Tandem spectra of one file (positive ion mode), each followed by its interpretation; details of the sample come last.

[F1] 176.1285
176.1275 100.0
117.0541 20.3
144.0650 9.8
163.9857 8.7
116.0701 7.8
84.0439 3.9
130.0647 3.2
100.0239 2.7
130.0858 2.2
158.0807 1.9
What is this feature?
Ion formula C8H18NO3+; adduct and structure open. Estimated probability 0.98. Observed at 0.7 min.
Annotated peaks: 84.0439 C4H6NO+; 116.0701 C5H10NO2+; 117.0541 C5H9O3+; 130.0858 C6H12NO2+; 176.1275 C8H18NO3+ precursor

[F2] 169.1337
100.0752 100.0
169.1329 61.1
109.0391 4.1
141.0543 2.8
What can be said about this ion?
Ion formula C9H17N2O+; adduct and structure open. Estimated probability 0.99. Observed at 0.8 min.
Annotated peaks: 100.0752 C5H10NO+; 169.1329 C9H17N2O+ precursor

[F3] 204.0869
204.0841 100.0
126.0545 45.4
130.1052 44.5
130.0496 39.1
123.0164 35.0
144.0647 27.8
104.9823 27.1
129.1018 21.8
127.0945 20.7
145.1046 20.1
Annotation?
Ion formula C8H14NO5+; adduct and structure open. Estimated probability 0.96. Observed at 0.8 min.
Annotated peaks: 104.9823 C2HO5+; 126.0545 C6H8NO2+; 130.0496 C5H8NO3+; 144.0647 C6H10NO3+; 204.0841 C8H14NO5+ precursor

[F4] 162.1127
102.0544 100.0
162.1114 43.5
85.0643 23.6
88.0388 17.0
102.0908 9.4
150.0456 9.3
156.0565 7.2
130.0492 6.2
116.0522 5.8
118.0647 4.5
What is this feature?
Ion formula C7H16NO3+; adduct and structure open. Likely class: Carboxylic acids and derivatives. Estimated probability 0.98. Observed at 0.8 min.
Annotated peaks: 85.0643 C5H9O+; 88.0388 C3H6NO2+; 102.0544 C4H8NO2+; 102.0908 C5H12NO+; 162.1114 C7H16NO3+ precursor

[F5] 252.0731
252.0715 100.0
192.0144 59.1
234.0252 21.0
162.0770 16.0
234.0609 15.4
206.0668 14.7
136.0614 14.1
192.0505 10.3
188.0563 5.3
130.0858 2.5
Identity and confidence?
Likely formula C9H9N5O4 ([M+H]+, ion C9H10N5O4+). Estimated probability 0.99. Observed at 0.9 min.
Annotated peaks: 136.0614 C5H6N5+; 162.0770 C7H8N5+; 188.0563 C8H6N5O+; 192.0505 C7H6N5O2+; 206.0668 C8H8N5O2+; 234.0609 C9H8N5O3+; 252.0715 C9H10N5O4+ precursor
Structure candidates for C9H9N5O4 [M+H]+, most likely first: 2-(9H-purin-6-ylamino)butanedioic acid, O=C(O)CC(Nc1ncnc2[nH]cnc12)C(=O)O (38%); not listed (62%)

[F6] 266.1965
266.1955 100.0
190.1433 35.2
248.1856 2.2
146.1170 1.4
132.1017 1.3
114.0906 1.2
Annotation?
Likely formula C12H27NO5 ([M+H]+, ion C12H28NO5+). Estimated probability 0.84. Observed at 1.0 min.
Annotated peaks: 190.1433 C9H20NO3+; 266.1955 C12H28NO5+ precursor
Structure candidates for C12H27NO5 [M+H]+, most likely first: CC(O)COCCN(CCO)CCOCC(C)O (in silico) (15%); OCCCOCCN(CCO)CCOCCCO (in silico) (5%); not listed (80%)

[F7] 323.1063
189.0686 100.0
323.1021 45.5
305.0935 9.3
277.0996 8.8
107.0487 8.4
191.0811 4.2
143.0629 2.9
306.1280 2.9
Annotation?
Likely formula C15H18N2O4S ([M+H]+, ion C15H19N2O4S+). Estimated probability 0.94. Observed at 1.2 min.
Annotated peaks: 107.0487 C7H7O+; 189.0686 C7H13N2O2S+; 191.0811 C10H11N2O2+; 277.0996 C14H17N2O2S+; 305.0935 C15H17N2O3S+; 323.1021 C15H19N2O4S+ precursor

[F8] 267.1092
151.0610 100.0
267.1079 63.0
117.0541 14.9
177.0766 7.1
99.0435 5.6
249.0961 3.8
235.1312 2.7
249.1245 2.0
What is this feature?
Likely formula C11H14N4O4 ([M+H]+, ion C11H15N4O4+). Estimated probability 0.96. Observed at 1.5 min.
Annotated peaks: 99.0435 C5H7O2+; 117.0541 C5H9O3+; 151.0610 C6H7N4O+; 177.0766 C8H9N4O+; 267.1079 C11H15N4O4+ precursor
Structure candidates for C11H14N4O4 [M+H]+, most likely first: Nc1nc2c(ccn2C2CC(O)C(CO)O2)c(=O)[nH]1 (23%); not listed (77%)

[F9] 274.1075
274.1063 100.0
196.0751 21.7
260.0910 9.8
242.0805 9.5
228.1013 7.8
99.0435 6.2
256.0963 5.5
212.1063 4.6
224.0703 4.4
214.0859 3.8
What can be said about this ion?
Ion formula C15H16NO4+; adduct and structure open. Estimated probability 1.00. Observed at 2.0 min.
Annotated peaks: 99.0435 C5H7O2+; 196.0751 C13H10NO+; 212.1063 C14H14NO+; 214.0859 C13H12NO2+; 224.0703 C14H10NO2+; 228.1013 C14H14NO2+; 242.0805 C14H12NO3+; 256.0963 C15H14NO3+; 260.0910 C14H14NO4+; 274.1063 C15H16NO4+ precursor

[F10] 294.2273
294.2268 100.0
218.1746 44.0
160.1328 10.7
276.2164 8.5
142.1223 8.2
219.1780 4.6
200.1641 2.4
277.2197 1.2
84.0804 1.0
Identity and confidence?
Likely formula C14H31NO5 ([M+H]+, ion C14H32NO5+). Estimated probability 0.88. Observed at 2.3 min.
Annotated peaks: 142.1223 C8H16NO+; 160.1328 C8H18NO2+; 200.1641 C11H22NO2+; 218.1746 C11H24NO3+; 276.2164 C14H30NO4+; 294.2268 C14H32NO5+ precursor

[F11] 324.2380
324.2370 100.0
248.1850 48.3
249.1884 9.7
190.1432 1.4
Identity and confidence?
Likely formula C15H33NO6 ([M+H]+, ion C15H34NO6+). Estimated probability 0.99. Observed at 2.3 min.
Annotated peaks: 248.1850 C12H26NO4+; 324.2370 C15H34NO6+ precursor
Structure candidates for C15H33NO6 [M+H]+, most likely first: CC(O)COCCN(CCOCC(C)O)CCOCC(C)O (28%); Tris(2-(2-methoxyethoxy)ethyl)amine, COCCOCCN(CCOCCOC)CCOCCOC (19%); OCCCOCCN(CCOCCCO)CCOCCCO (11%); CC(CO)OCCN(CCOC(C)CO)CCOC(C)CO (9%); not listed (33%)

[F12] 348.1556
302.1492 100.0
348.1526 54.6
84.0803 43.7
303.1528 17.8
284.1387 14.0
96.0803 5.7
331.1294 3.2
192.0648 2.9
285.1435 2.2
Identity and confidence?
Likely formula C17H21N3O5 ([M+H]+, ion C17H22N3O5+). Estimated probability 0.90. Observed at 2.4 min.
Annotated peaks: 84.0803 C5H10N+; 96.0803 C6H10N+; 284.1387 C16H18N3O2+; 302.1492 C16H20N3O3+; 348.1526 C17H22N3O5+ precursor

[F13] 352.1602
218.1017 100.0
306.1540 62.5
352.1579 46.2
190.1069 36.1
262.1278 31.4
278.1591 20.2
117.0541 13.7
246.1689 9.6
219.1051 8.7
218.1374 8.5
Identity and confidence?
Likely formula C14H25NO9 ([M+H]+, ion C14H26NO9+). Estimated probability 0.81. Observed at 2.4 min.
Annotated peaks: 117.0541 C5H9O3+; 190.1069 C8H16NO4+; 218.1017 C9H16NO5+; 218.1374 C10H20NO4+; 246.1689 C12H24NO4+; 262.1278 C11H20NO6+; 278.1591 C12H24NO6+; 306.1540 C13H24NO7+; 352.1579 C14H26NO9+ precursor

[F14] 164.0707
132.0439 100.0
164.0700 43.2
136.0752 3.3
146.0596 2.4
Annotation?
Ion formula C9H10NO2+; adduct and structure open. Estimated probability 1.00. Observed at 2.5 min.
Annotated peaks: 132.0439 C8H6NO+; 164.0700 C9H10NO2+ precursor

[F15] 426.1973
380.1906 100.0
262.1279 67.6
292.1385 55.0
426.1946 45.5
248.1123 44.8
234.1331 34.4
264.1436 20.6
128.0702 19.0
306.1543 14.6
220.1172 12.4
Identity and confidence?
Ion formula C17H32NO11+; adduct and structure open. Likely class: Carboxylic acids and derivatives. Estimated probability 0.93. Observed at 2.5 min.
Annotated peaks: 128.0702 C6H10NO2+; 220.1172 C9H18NO5+; 234.1331 C10H20NO5+; 248.1123 C10H18NO6+; 262.1279 C11H20NO6+; 264.1436 C11H22NO6+; 292.1385 C12H22NO7+; 306.1543 C13H24NO7+; 380.1906 C16H30NO9+; 426.1946 C17H32NO11+ precursor

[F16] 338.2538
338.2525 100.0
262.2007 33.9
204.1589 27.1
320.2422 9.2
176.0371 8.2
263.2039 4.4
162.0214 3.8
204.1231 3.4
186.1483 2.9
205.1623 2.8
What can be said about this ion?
Likely formula C16H35NO6 ([M+H]+, ion C16H36NO6+). Estimated probability 0.90. Observed at 2.7 min.
Annotated peaks: 204.1589 C10H22NO3+; 262.2007 C13H28NO4+; 320.2422 C16H34NO5+; 338.2525 C16H36NO6+ precursor

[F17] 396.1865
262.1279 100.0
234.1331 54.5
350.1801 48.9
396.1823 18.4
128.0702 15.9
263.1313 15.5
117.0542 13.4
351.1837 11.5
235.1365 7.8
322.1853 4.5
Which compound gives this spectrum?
Ion formula C16H30NO10+; adduct and structure open. Estimated probability 0.99. Observed at 2.8 min.
Annotated peaks: 117.0542 C5H9O3+; 128.0702 C6H10NO2+; 234.1331 C10H20NO5+; 262.1279 C11H20NO6+; 322.1853 C14H28NO7+; 350.1801 C15H28NO8+; 396.1823 C16H30NO10+ precursor

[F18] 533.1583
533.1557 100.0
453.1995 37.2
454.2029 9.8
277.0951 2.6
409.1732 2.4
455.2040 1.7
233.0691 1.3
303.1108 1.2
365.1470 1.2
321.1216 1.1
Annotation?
No annotation. Observed at 3.1 min.

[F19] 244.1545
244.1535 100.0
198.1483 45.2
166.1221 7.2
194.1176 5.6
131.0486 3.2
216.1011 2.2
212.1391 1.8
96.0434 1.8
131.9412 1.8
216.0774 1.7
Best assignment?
Ion formula C12H22NO4+; adduct and structure open. Estimated probability 0.98. Observed at 3.1 min.
Annotated peaks: 131.0486 C9H7O+; 166.1221 C10H16NO+; 194.1176 C11H16NO2+; 198.1483 C11H20NO2+; 244.1535 C12H22NO4+ precursor

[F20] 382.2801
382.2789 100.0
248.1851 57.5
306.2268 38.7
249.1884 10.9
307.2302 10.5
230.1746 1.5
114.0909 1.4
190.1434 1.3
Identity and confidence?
Precursor ion composition C18H40NO7+; no structure assigned. Observed at 3.1 min.
Annotated peaks: 248.1851 C12H26NO4+; 306.2268 C15H32NO5+; 382.2789 C18H40NO7+ precursor

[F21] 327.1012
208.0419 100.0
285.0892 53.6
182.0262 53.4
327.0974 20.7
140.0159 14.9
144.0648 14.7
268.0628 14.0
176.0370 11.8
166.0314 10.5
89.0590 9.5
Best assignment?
Likely formula C14H18N2O5S ([M+H]+, ion C14H19N2O5S+). Estimated probability 0.97. Observed at 3.4 min.
Annotated peaks: 89.0590 C4H9O2+; 140.0159 C6H6NOS+; 144.0648 C6H10NO3+; 166.0314 C8H8NOS+; 176.0370 C6H10NO3S+; 182.0262 C8H8NO2S+; 208.0419 C10H10NO2S+; 268.0628 C12H14NO4S+; 285.0892 C12H17N2O4S+; 327.0974 C14H19N2O5S+ precursor
Structure candidates for C14H18N2O5S [M+H]+, most likely first: COC(=O)C(CSc1cc(NC(C)=O)ccc1O)NC(C)=O (in silico) (22%); not listed (78%)

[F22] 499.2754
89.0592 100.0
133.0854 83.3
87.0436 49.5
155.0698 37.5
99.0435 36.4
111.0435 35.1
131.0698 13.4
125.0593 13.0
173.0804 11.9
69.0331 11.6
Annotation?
Likely formula C22H42O12 ([M+H]+, ion C22H43O12+). Estimated probability 0.92. Observed at 3.6 min.
Annotated peaks: 69.0331 C4H5O+; 87.0436 C4H7O2+; 89.0592 C4H9O2+; 99.0435 C5H7O2+; 111.0435 C6H7O2+; 125.0593 C7H9O2+; 131.0698 C6H11O3+; 133.0854 C6H13O3+; 155.0698 C8H11O3+; 173.0804 C8H13O4+
Structure candidates for C22H42O12 [M+H]+, most likely first: OCCOCCOCCOCCOC1COC2C(OCCOCCOCCOCCO)COC12 (43%); O=C(CCCCC(=O)OCCOCCOCCOCCO)OCCOCCOCCOCCO (11%); not listed (46%)

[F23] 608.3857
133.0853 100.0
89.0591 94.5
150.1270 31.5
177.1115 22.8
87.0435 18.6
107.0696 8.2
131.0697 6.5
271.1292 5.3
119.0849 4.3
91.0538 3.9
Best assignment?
Ion formula C26H58NO14+; adduct and structure open. Likely class: Organooxygen compounds. Estimated probability 0.99. Observed at 3.8 min.
Annotated peaks: 87.0435 C4H7O2+; 89.0591 C4H9O2+; 107.0696 C4H11O3+; 119.0849 C9H11+; 131.0697 C6H11O3+; 133.0853 C6H13O3+; 150.1270 C10H16N+; 177.1115 C8H17O4+

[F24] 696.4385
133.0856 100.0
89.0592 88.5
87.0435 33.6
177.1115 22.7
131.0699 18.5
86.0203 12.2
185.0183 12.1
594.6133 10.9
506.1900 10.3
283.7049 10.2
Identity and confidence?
Ion formula C30H66NO16+; adduct and structure open. Another ion of the same compound would help confirm this. Estimated probability 0.94. Observed at 4.1 min.
Annotated peaks: 87.0435 C4H7O2+; 89.0592 C4H9O2+; 131.0699 C6H11O3+; 133.0856 C6H13O3+; 177.1115 C8H17O4+

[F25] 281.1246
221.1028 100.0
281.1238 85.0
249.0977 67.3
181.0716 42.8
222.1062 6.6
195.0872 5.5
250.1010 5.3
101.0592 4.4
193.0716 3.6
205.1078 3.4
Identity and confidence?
Likely formula C12H16N4O4 ([M+H]+, ion C12H17N4O4+). Estimated probability 0.99. Observed at 4.1 min.
Annotated peaks: 101.0592 C5H9O2+; 181.0716 C7H9N4O2+; 195.0872 C8H11N4O2+; 221.1028 C10H13N4O2+; 249.0977 C11H13N4O3+; 281.1238 C12H17N4O4+ precursor
Structure candidates for C12H16N4O4 [M+H]+, most likely first: methyl 4-(3,7-dimethyl-2,6-dioxopurin-1-yl)butanoate, COC(=O)CCCn1c(=O)c2c(ncn2C)n(C)c1=O (in silico) (22%); not listed (78%)

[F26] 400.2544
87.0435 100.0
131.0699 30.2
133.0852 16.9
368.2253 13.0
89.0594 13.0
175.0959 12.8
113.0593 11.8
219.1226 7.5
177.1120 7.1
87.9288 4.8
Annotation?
Likely formula C17H34O9 ([M+NH4]+, ion C17H38NO9+). Estimated probability 0.94. Observed at 4.2 min.
Annotated peaks: 87.0435 C4H7O2+; 89.0594 C4H9O2+; 113.0593 C6H9O2+; 131.0699 C6H11O3+; 133.0852 C6H13O3+; 175.0959 C8H15O4+; 177.1120 C8H17O4+; 219.1226 C10H19O5+; 368.2253 C16H34NO8+
Structure candidates for C17H34O9 [M+NH4]+, most likely first: COCCOCCOCCOCCOCCOCCOCCC(=O)OC (30%); not listed (70%)

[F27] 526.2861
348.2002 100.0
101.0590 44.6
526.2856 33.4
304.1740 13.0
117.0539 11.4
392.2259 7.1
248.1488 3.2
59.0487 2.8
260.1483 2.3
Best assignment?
Formula only (level 4): ion C23H44NO12+; adduct uncertain. Observed at 5.0 min.
Annotated peaks: 101.0590 C5H9O2+; 117.0539 C5H9O3+; 304.1740 C14H26NO6+; 348.2002 C16H30NO7+; 392.2259 C18H34NO8+; 526.2856 C23H44NO12+ precursor

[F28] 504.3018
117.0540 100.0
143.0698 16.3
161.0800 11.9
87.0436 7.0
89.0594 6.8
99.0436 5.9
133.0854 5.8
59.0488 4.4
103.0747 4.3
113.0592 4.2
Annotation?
Likely formula C21H42O12 ([M+NH4]+, ion C21H46NO12+). Estimated probability 0.99. Observed at 5.1 min.
Annotated peaks: 59.0488 C3H7O+; 87.0436 C4H7O2+; 89.0594 C4H9O2+; 99.0436 C5H7O2+; 103.0747 C5H11O2+; 113.0592 C6H9O2+; 117.0540 C5H9O3+; 133.0854 C6H13O3+; 143.0698 C7H11O3+; 161.0800 C7H13O4+
Structure candidates for C21H42O12 [M+NH4]+, most likely first: COC(=O)COCCOCCOCCOCCOCCOCCOCCOCCOCCO (21%); O=C(O)CCOCCOCCOCCOCCOCCOCCOCCOCCOCCO (15%); not listed (64%)

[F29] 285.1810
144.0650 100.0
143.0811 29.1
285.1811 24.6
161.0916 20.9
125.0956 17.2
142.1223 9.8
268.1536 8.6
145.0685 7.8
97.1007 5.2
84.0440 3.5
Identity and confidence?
Likely formula C14H24N2O4 ([M+H]+, ion C14H25N2O4+). Estimated probability 0.81. Observed at 5.4 min.
Annotated peaks: 97.1007 C7H13+; 125.0956 C8H13O+; 142.1223 C8H16NO+; 143.0811 C6H11N2O2+; 144.0650 C6H10NO3+; 161.0916 C6H13N2O3+; 268.1536 C14H22NO4+; 285.1811 C14H25N2O4+ precursor
Structure candidates, most likely first: CCCCCC=CC(=O)NC(CCC(N)=O)C(=O)OC as [M+H]+ (in silico) (15%); CCCCCC(O)CC(=O)NC(CCC(N)=O)C(=O)OC as [M+H-H2O]+ (in silico) (5%); not listed (80%)

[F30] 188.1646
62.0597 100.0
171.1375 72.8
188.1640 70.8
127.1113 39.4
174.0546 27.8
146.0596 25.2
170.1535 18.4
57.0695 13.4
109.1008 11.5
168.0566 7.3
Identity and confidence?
Ion formula C10H22NO2+; adduct and structure open. Estimated probability 1.00. Observed at 5.7 min.
Annotated peaks: 57.0695 C4H9+; 62.0597 C2H8NO+; 109.1008 C8H13+; 127.1113 C8H15O+; 170.1535 C10H20NO+; 171.1375 C10H19O2+; 188.1640 C10H22NO2+ precursor

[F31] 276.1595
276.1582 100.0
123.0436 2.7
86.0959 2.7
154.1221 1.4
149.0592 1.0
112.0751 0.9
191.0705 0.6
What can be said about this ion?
Likely formula C16H21NO3 ([M+H]+, ion C16H22NO3+). Estimated probability 0.89. Observed at 5.8 min.
Annotated peaks: 86.0959 C5H12N+; 112.0751 C6H10NO+; 123.0436 C7H7O2+; 149.0592 C9H9O2+; 154.1221 C9H16NO+; 276.1582 C16H22NO3+ precursor
Structure candidates for C16H21NO3 [M+H]+, most likely first: O=C(C=CCCc1ccc(O)c(O)c1)N1CCCCC1 (in silico) (15%); not listed (85%)

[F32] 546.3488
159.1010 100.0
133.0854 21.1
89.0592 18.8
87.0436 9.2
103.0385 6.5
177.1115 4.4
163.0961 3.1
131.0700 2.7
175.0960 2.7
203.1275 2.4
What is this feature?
Likely formula C24H48O12 ([M+NH4]+, ion C24H52NO12+). Likely class: Carboxylic acids and derivatives. Estimated probability 0.99. Observed at 6.1 min.
Annotated peaks: 87.0436 C4H7O2+; 89.0592 C4H9O2+; 103.0385 C4H7O3+; 133.0854 C6H13O3+; 159.1010 C8H15O3+; 177.1115 C8H17O4+
Structure candidates for C24H48O12 [M+NH4]+, most likely first: CCCCOC(=O)COCCOCCOCCOCCOCCOCCOCCOCCOCCO (in silico) (10%); not listed (90%)

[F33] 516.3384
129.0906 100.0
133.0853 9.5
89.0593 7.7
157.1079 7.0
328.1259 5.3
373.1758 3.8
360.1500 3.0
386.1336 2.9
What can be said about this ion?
Likely formula C23H46O11 ([M+NH4]+, ion C23H50NO11+). Estimated probability 0.96. Observed at 6.2 min.
Annotated peaks: 89.0593 C4H9O2+; 129.0906 C7H13O2+; 133.0853 C6H13O3+

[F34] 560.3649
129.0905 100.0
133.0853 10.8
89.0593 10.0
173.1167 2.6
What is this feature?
Likely formula C25H50O12 ([M+NH4]+, ion C25H54NO12+). Estimated probability 0.99. Observed at 6.2 min.
Annotated peaks: 89.0593 C4H9O2+; 129.0905 C7H13O2+; 133.0853 C6H13O3+
Structure candidates for C25H50O12 [M+NH4]+, most likely first: CCC(C)C(=O)OCCOCCOCCOCCOCCOCCOCCOCCOCCOCCO (19%); CCCCC(=O)OCCOCCOCCOCCOCCOCCOCCOCCOCCOCCO (in silico) (7%); CC(C)CC(=O)OCCOCCOCCOCCOCCOCCOCCOCCOCCOCCO (in silico) (5%); not listed (69%)

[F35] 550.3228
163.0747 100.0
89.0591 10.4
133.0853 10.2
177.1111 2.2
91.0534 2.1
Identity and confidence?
Likely formula C26H44O11 ([M+NH4]+, ion C26H48NO11+). Estimated probability 0.99. Observed at 6.3 min.
Annotated peaks: 89.0591 C4H9O2+; 133.0853 C6H13O3+; 163.0747 C10H11O2+
Structure candidates for C26H44O11 [M+NH4]+, most likely first: O=C(Cc1ccccc1)OCCOCCOCCOCCOCCOCCOCCOCCOCCO (in silico) (21%); not listed (79%)

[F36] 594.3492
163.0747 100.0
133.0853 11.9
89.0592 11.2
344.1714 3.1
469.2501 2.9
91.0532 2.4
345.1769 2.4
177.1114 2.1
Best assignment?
Likely formula C28H48O12 ([M+NH4]+, ion C28H52NO12+). Likely class: Benzene and substituted derivatives. Estimated probability 0.94. Observed at 6.4 min.
Annotated peaks: 89.0592 C4H9O2+; 133.0853 C6H13O3+; 163.0747 C10H11O2+
Structure candidates for C28H48O12 [M+NH4]+, most likely first: O=C(Cc1ccccc1)OCCOCCOCCOCCOCCOCCOCCOCCOCCOCCO (in silico) (21%); O=C(CCOCCOCCOCCOCCOCCOCCOCCOCCOCCO)OCc1ccccc1 (4%); not listed (75%)

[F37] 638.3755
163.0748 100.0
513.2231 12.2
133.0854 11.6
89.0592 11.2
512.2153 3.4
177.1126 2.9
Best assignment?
Likely formula C30H52O13 ([M+NH4]+, ion C30H56NO13+). Estimated probability 0.99. Observed at 6.5 min.
Annotated peaks: 89.0592 C4H9O2+; 133.0854 C6H13O3+; 163.0748 C10H11O2+
Structure candidates for C30H52O13 [M+NH4]+, most likely first: O=C(Cc1ccccc1)OCCOCCOCCOCCOCCOCCOCCOCCOCCOCCOCCO (in silico) (18%); not listed (82%)

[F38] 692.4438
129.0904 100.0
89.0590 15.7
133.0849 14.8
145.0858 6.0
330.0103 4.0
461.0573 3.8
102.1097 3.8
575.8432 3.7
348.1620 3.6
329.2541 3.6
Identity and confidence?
Likely formula C31H62O15 ([M+NH4]+, ion C31H66NO15+). Estimated probability 0.96. Observed at 6.5 min.
Annotated peaks: 89.0590 C4H9O2+; 129.0904 C7H13O2+; 133.0849 C6H13O3+; 145.0858 C7H13O3+
Structure candidates for C31H62O15 [M+NH4]+, most likely first: CCC(C)C(=O)OCCOCCOCCOCCOCCOCCOCCOCCOCCOCCOCCOCCOCCO (in silico) (5%); CCCCC(=O)OCCOCCOCCOCCOCCOCCOCCOCCOCCOCCOCCOCCOCCO (in silico) (4%); CC(C)CC(=O)OCCOCCOCCOCCOCCOCCOCCOCCOCCOCCOCCOCCOCCO (in silico) (3%); not listed (88%)

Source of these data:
Source given for the study: environmental samples
Acquired on: LTQ Orbitrap Elite
Study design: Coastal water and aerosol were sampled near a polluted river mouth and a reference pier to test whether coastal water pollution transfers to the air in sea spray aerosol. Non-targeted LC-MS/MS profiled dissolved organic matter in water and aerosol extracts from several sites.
Run details: material: seawater or river water; method: LC-MS/MS positive mode, LTQ Orbitrap Elite; setting: river water (Tijuana River); latitude and longitude as deposited: 32.55 N, 117.08 W; site: Tijuana River; extract: PPL solid-phase extraction
Project: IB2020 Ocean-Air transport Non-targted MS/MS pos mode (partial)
